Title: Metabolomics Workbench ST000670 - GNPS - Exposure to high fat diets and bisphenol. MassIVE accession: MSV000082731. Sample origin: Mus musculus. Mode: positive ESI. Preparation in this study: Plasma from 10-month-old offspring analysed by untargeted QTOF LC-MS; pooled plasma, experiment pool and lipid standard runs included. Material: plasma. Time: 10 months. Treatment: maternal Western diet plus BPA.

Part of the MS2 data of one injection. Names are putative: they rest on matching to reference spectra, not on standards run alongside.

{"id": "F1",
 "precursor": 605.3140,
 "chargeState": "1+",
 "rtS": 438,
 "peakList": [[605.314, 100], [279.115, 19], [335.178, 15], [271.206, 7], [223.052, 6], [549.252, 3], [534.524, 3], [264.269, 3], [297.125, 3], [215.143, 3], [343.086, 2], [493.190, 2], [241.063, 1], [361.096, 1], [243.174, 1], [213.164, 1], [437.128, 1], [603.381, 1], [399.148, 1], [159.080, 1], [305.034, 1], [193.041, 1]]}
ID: [M+H]+ of C33H50O6P2. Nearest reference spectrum Bis (2,4-di-tert-butylphenyl) pentaerythritol diphosphite, CC(C)(C)c1ccc(OP2OCC3(CO2)COP(Oc2ccc(C(C)(C)C)cc2C(C)(C)C)OC3)c(C(C)(C)C)c1; the fit is partial, so an isomer is as likely.
Fragment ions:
605.314 = precursor
271.206 = C19H27O+
243.174 = C17H23O+
215.143 = C15H19O+
213.164 = C16H21+
159.080 = C11H11O+

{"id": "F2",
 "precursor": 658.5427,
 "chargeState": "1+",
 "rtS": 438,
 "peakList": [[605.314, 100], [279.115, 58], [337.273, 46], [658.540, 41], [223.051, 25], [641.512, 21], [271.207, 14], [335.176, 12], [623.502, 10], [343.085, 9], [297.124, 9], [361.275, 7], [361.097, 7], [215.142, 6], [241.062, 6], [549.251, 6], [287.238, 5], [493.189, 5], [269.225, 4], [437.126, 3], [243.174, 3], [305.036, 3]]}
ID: Head-group and chain ions give diacylglycerol: DG 18:2_20:4, C41H68O5, [M+NH4]+.
Fragment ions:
658.540 = precursor
641.512 = C41H69O5+ (loss of NH3)
623.502 = C41H67O4+ (loss of H2O + NH3)
361.275 = C23H37O3+
337.273 = C21H37O3+
287.238 = C20H31O+
271.207 = C19H27O+
215.142 = C15H19O+

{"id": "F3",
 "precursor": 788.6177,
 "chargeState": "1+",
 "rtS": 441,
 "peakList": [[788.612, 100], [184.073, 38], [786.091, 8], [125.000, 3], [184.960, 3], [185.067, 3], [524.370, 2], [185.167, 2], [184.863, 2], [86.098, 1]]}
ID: Lipid: PC 36:1 (C44H86NO8P, [M+H]+).
Fragment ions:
788.612 = precursor
524.370 = C26H55NO7P+
184.073 = C5H15NO4P+
125.000 = C2H6O4P+

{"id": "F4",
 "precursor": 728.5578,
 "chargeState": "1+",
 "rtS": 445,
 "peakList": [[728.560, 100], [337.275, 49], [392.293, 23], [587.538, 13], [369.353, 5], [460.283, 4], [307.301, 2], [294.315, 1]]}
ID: Ion formula C41H79NO7P+; adduct and structure open. Likely class: Glycerophospholipids. (p = 0.99).
Fragment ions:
728.560 = precursor
587.538 = C39H71O3+
460.283 = C23H43NO6P+
369.353 = C27H45+
337.275 = C21H37O3+

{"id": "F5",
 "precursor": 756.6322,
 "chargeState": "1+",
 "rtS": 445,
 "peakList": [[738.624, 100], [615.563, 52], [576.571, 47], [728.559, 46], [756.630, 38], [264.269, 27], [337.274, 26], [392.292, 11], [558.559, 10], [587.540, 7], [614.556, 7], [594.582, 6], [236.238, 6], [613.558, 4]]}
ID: Lipid HexCer 38:1;O2 (C44H85NO8, [M+H]+); chains and positions are not fixed. (p = 0.94).
Fragment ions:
756.630 = precursor
738.624 = C44H84NO7+ (loss of H2O)
594.582 = C38H76NO3+
576.571 = C38H74NO2+
558.559 = C38H72NO+
337.274 = C21H37O3+
264.269 = C18H34N+
236.238 = C16H30N+

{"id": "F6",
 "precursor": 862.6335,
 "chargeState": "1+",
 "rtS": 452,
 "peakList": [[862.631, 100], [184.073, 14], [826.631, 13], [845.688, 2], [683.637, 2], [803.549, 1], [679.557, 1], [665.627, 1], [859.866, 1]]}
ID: Level 3: PC 42:6 | C50H88NO8P | [M+H]+. Sum composition; the individual chains are not resolved.
Fragment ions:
862.631 = precursor
683.637 = C46H83O3+
665.627 = C46H81O2+
184.073 = C5H15NO4P+

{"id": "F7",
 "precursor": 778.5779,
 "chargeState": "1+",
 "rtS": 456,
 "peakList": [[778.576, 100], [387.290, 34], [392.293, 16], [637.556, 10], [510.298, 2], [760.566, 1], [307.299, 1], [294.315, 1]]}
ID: Ion formula C45H81NO7P+; adduct and structure open. Likely class: Glycerophospholipids. (p = 1.00).
Fragment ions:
778.576 = precursor
637.556 = C43H73O3+
510.298 = C27H45NO6P+
387.290 = C25H39O3+

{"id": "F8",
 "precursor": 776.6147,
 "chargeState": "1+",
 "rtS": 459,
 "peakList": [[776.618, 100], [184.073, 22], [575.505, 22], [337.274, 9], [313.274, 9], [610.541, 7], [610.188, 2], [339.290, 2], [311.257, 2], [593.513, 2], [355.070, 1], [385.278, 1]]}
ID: PC 35:0, C43H86NO8P, [M+H]+; phosphatidylcholine by its class-specific fragments.
Fragment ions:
776.618 = precursor
610.541 = C37H72NO5+
593.513 = C37H69O5+
339.290 = C21H39O3+
337.274 = C21H37O3+
313.274 = C19H37O3+
311.257 = C19H35O3+
184.073 = C5H15NO4P+

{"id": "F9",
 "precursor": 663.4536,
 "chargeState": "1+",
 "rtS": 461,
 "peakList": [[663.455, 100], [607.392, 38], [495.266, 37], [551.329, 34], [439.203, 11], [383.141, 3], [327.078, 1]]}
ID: [M+H]+ of Tris(2,4-di-tert-butylphenyl)phosphate (C42H63O4P); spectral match. CC(C)(C)c1ccc(OP(=O)(Oc2ccc(C(C)(C)C)cc2C(C)(C)C)Oc2ccc(C(C)(C)C)cc2C(C)(C)C)c(C(C)(C)C)c1 Isomers are not excluded. Compound class: Organic phosphoric acids and derivatives.
Fragment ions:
663.455 = precursor
607.392 = C38H56O4P+ (loss of C4H8)
551.329 = C34H48O4P+
495.266 = C30H40O4P+
439.203 = C26H32O4P+
383.141 = C22H24O4P+

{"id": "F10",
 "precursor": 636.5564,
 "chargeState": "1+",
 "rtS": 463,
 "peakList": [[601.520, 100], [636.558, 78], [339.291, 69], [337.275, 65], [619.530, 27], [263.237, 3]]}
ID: diacylglycerol; DG 18:1_18:2; C39H70O5; [M+NH4]+.
Fragment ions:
636.558 = precursor
619.530 = C39H71O5+ (loss of NH3)
601.520 = C39H69O4+ (loss of H2O + NH3)
339.291 = C21H39O3+
337.275 = C21H37O3+

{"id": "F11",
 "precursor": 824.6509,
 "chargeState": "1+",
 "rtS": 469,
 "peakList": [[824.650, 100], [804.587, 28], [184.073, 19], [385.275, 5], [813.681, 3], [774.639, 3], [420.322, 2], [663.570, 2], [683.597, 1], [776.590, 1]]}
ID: [M+H]+ of PC O-40:4, C48H90NO7P (rule-based lipid annotation). Sum composition; the individual chains are not resolved.
Fragment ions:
824.650 = precursor
776.590 = C46H83NO6P+ (loss of C2H8O)
774.639 = C44H89NO7P+ (loss of C4H2)
683.597 = C45H79O4+
420.322 = C22H47NO4P+
184.073 = C5H15NO4P+

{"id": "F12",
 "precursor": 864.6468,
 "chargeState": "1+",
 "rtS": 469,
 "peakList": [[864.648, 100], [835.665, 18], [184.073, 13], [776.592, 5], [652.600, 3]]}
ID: Fragments are those of a phosphatidylcholine. Mass fits PC 42:5, C50H90NO8P, as [M+H]+. Only the total of carbons and double bonds is known.
Fragment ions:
864.648 = precursor
776.592 = C46H83NO6P+ (loss of C4H8O2)
184.073 = C5H15NO4P+

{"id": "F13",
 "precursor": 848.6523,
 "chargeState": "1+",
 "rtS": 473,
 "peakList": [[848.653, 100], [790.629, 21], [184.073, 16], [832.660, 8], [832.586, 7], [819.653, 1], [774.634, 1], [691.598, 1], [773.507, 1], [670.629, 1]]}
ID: ether phosphatidylcholine; PC O-42:6; C50H90NO7P; [M+H]+.
Fragment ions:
848.653 = precursor
184.073 = C5H15NO4P+

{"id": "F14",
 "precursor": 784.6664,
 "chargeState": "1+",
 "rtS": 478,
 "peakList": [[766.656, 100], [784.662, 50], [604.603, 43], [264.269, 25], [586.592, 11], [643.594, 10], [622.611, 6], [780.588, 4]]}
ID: Likely formula C46H89NO8 ([M+H]+, ion C46H90NO8+). Likely class: Sphingolipids. (p = 1.00).
Fragment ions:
784.662 = precursor
766.656 = C46H88NO7+ (loss of H2O)
622.611 = C40H80NO3+
604.603 = C40H78NO2+
586.592 = C40H76NO+
264.269 = C18H34N+

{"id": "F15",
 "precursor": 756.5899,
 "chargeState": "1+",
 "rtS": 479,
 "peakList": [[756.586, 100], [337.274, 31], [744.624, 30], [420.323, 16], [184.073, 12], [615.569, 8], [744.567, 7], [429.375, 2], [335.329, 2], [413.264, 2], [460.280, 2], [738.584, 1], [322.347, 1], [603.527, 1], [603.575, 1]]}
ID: Ion formula C43H83NO7P+; adduct and structure open. Likely class: Glycerophospholipids. (p = 0.99).
Fragment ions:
756.586 = precursor
738.584 = C43H81NO6P+ (loss of H2O)
615.569 = C41H75O3+
460.280 = C23H43NO6P+
429.375 = C29H49O2+
420.323 = C22H47NO4P+
337.274 = C21H37O3+
335.329 = C23H43O+
322.347 = C22H44N+
184.073 = C5H15NO4P+

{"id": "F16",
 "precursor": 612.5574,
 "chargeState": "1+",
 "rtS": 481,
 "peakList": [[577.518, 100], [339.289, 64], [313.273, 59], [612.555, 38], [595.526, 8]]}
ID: Level 3: DG 16:0_18:1 | C37H70O5 | [M+NH4]+.
Fragment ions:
612.555 = precursor
595.526 = C37H71O5+ (loss of NH3)
577.518 = C37H69O4+ (loss of H2O + NH3)
339.289 = C21H39O3+
313.273 = C19H37O3+

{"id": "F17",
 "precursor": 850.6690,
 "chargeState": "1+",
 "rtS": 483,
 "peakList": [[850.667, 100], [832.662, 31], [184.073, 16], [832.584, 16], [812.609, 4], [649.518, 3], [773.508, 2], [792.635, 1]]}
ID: Lipid: PC O-42:5 (C50H92NO7P, [M+H]+). Sum composition; the individual chains are not resolved.
Fragment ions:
850.667 = precursor
832.662 = C50H91NO6P+ (loss of H2O)
649.518 = C36H74O7P+
184.073 = C5H15NO4P+

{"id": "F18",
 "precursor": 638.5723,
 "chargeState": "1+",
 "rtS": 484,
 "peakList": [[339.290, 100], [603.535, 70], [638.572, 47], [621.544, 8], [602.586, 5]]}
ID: diacylglycerol; DG 18:1_18:1; C39H72O5; [M+NH4]+.
Fragment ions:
638.572 = precursor
621.544 = C39H73O5+ (loss of NH3)
603.535 = C39H71O4+ (loss of H2O + NH3)
339.290 = C21H39O3+

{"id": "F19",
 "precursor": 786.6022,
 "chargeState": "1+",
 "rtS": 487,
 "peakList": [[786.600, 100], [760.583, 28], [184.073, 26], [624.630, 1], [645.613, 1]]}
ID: Fragments are those of a phosphatidylcholine. Mass fits PC 36:2, C44H84NO8P, as [M+H]+.
Fragment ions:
786.600 = precursor
760.583 = C42H83NO8P+ (loss of C2H2)
624.630 = C40H82NO3+
184.073 = C5H15NO4P+

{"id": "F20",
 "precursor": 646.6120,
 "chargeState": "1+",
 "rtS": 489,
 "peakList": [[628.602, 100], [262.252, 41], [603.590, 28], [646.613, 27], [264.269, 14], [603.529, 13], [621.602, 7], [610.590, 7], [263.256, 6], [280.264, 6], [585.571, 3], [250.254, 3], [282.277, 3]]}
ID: Ion formula C42H80NO3+; adduct and structure open. Likely class: Sphingolipids. (p = 0.99).
Fragment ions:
646.613 = precursor
628.602 = C42H78NO2+ (loss of H2O)
610.590 = C42H76NO+ (loss of 2 H2O)
280.264 = C18H34NO+
264.269 = C18H34N+
262.252 = C18H32N+
